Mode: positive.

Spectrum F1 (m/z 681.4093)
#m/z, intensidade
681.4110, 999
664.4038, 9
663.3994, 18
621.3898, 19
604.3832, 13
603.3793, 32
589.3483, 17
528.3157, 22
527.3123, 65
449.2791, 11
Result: Ion formula C42H58NaO6+; adduct and structure open. Class: Prenol lipids. Confidence 0.98. Elutes at 19.8 min.
Annotated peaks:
- 527.3123: C33H44NaO4+
- 589.3483: C35H50NaO6+ loss of C7H8
- 603.3793: C40H52NaO3+ loss of C2H6O3
- 621.3898: C40H54NaO4+ loss of C2H4O2
- 663.3994: C42H56NaO5+ loss of H2O
- 681.4110: precursor

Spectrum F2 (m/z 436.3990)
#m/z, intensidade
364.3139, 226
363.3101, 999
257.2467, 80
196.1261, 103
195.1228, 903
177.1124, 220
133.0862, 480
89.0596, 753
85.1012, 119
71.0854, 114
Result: Likely formula C24H50O5 ([M+NH4]+, ion C24H54NO5+). Class: Organooxygen compounds. Confidence 0.98. Elutes at 20.2 min.
Annotated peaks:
- 71.0854: C5H11+
- 85.1012: C6H13+
- 195.1228: C8H19O5+
- 363.3101: C20H43O5+ loss of C4H11N

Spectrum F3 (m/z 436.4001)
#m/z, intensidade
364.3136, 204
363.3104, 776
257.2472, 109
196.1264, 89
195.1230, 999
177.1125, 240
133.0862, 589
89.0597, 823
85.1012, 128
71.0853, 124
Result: Likely formula C24H50O5 ([M+NH4]+, ion C24H54NO5+). Class: Organooxygen compounds. Confidence 0.98. Elutes at 20.2 min.
Annotated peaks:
- 71.0853: C5H11+
- 85.1012: C6H13+
- 195.1230: C8H19O5+
- 363.3104: C20H43O5+ loss of C4H11N

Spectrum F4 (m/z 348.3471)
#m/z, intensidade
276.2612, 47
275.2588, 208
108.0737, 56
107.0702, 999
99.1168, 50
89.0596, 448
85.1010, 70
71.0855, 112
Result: Likely formula C20H42O3 ([M+NH4]+, ion C20H46NO3+). Class: Organooxygen compounds. Confidence 0.90. Elutes at 20.6 min.
Annotated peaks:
- 71.0855: C5H11+
- 85.1010: C6H13+
- 99.1168: C7H15+
- 107.0702: C4H11O3+
- 275.2588: C16H35O3+ loss of C4H11N

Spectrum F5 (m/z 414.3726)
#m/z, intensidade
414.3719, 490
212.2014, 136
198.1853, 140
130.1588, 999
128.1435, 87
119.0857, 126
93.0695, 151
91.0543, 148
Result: Likely formula C28H47NO ([M+H]+, ion C28H48NO+). Confidence 0.76. Elutes at 21.2 min.
Annotated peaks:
- 91.0543: C7H7+
- 93.0695: C7H9+
- 119.0857: C9H11+
- 128.1435: C8H18N+
- 130.1588: C8H20N+
- 198.1853: C12H24NO+
- 212.2014: C13H26NO+
- 414.3719: precursor
Ranked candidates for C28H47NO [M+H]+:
- CCC=CCC=CCC=CCC=CCC=CCCCC(=O)N(CCCC)CCCC (in silico) 14%
- CCC=CCC=CCC=CCC=CCC=CCCCC(=O)NCCCCCCCC (in silico) 6%
- other 80%

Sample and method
Species: Pseudo-nitzschia multistriata
Acquired on: Bruker Daltonics maXis series
Study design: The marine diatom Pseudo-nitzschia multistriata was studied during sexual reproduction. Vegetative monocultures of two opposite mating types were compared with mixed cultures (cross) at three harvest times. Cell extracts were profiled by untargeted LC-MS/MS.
Material: cell pellet endo-metabolites
Medium: artificial sea water
Project: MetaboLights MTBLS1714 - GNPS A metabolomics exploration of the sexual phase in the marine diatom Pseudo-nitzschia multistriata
